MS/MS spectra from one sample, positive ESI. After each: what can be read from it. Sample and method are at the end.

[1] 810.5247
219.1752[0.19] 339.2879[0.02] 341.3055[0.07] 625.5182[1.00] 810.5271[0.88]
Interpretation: Peaks explained: 341.3055 C21H41O3+, 219.1752 C15H23O+. PS 38:5, C44H76NO10P, [M+H]+; phosphatidylserine by its class-specific fragments. Sum composition; the individual chains are not resolved. RT = 5.6 min

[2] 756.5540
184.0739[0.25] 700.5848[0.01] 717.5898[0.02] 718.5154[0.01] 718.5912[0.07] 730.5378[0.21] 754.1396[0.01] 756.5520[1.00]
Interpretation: Lipid: PC 34:3 (C42H78NO8P, [M+H]+). RT = 5.7 min

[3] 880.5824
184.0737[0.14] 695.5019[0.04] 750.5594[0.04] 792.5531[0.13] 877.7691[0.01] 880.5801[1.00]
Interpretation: Fragments are those of a phosphatidylcholine. Mass fits PC 44:11, C52H82NO8P, as [M+H]+. RT = 5.7 min

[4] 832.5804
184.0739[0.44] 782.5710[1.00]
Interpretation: C48H83NO8P+; most likely C48H82NO8P as [M+H]+. No structure assigned. RT = 5.9 min

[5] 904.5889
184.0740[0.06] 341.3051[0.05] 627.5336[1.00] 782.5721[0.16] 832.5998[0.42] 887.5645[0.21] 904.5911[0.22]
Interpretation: Fragment formulas: 887.5645 C47H84O13P+, 627.5336 C41H71O4+. Lipid: PI 38:4 (C47H83O13P, [M+NH4]+). Sum composition; the individual chains are not resolved. RT = 5.9 min

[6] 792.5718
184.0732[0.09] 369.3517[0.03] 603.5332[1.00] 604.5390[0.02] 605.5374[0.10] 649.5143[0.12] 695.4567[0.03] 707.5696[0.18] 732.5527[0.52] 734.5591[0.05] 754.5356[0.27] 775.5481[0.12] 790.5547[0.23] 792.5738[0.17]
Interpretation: Peaks explained: 732.5527 C40H79NO8P+, 603.5332 C39H71O4+. Ion formula C42H83NO10P+; adduct and structure open. Class: Glycerophospholipids. RT = 6.0 min

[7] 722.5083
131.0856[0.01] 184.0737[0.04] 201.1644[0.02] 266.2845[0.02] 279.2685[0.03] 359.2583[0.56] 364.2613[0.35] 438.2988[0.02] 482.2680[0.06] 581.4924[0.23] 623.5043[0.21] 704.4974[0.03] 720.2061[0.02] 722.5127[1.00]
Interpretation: Assigned ions: 623.5043 C41H67O4+, 482.2680 C25H41NO6P+, 364.2613 C18H39NO4P+, 359.2583 C23H35O3+, 279.2685 C19H35O+, 184.0737 C5H15NO4P+. Ion formula C41H73NO7P+; adduct and structure open. RT = 6.2 min

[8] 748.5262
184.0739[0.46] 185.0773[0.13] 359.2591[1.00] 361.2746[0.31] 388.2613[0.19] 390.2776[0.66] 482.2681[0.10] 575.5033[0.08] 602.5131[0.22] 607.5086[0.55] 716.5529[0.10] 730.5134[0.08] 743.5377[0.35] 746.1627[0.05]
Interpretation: Assigned ions: 575.5033 C37H67O4+, 482.2681 C25H41NO6P+, 388.2613 C20H39NO4P+, 361.2746 C23H37O3+, 359.2591 C23H35O3+, 184.0739 C5H15NO4P+. Ion formula C43H75NO7P+; adduct and structure open. Class: Glycerophospholipids. RT = 6.3 min

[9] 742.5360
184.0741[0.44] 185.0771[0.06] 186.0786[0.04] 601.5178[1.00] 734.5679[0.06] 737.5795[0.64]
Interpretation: Ion formula C41H77NO8P+; adduct and structure open. Class: Glycerophospholipids. RT = 6.4 min

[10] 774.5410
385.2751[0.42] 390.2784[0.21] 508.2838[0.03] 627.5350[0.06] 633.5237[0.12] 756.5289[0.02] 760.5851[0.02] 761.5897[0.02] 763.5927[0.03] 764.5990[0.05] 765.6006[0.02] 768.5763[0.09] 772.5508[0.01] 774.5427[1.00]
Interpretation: Ion formula C45H77NO7P+; adduct and structure open. Class: Glycerophospholipids. RT = 6.6 min

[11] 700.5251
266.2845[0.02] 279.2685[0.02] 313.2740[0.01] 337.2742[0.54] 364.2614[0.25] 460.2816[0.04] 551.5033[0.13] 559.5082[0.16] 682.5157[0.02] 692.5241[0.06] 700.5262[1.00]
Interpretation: C39H75NO7P+; most likely C39H74NO7P as [M+H]+. No structure assigned. RT = 6.7 min

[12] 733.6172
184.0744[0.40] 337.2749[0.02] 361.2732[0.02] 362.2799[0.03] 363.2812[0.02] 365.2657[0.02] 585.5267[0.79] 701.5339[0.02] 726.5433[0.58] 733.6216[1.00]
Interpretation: Lipid: SM 36:0;O2 (C41H85N2O6P, [M+H]+). RT = 6.7 min

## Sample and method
Sample metadata: run type: pooled QC; method: QTOF positive mode
Title: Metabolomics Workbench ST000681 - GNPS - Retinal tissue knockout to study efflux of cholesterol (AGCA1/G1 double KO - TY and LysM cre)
